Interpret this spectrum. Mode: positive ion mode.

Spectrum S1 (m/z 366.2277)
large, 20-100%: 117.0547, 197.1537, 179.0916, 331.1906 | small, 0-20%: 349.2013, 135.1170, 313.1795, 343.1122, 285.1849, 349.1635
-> Ion C20H32NO5+, likely [M+NH4]+ of C20H28O5; structure open. Confidence 0.97. Eluted at 8.8 min.
Peaks: 117.0547: C5H9O3+; 135.1170: C10H15+; 179.0916: C7H15O5+ loss of C13H17N; 197.1537: C12H21O2+ loss of C8H11NO3; 285.1849: C19H25O2+ loss of CH7NO3; 313.1795: C20H25O3+ loss of 2 H2O + NH3; 331.1906: C20H27O4+ loss of H2O + NH3; 349.2013: C20H29O5+ loss of NH3

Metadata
Source given for the study: Ocean Environmental Samples
Mass spectrometer: Q Exactive
Method: Q Exactive
Dataset: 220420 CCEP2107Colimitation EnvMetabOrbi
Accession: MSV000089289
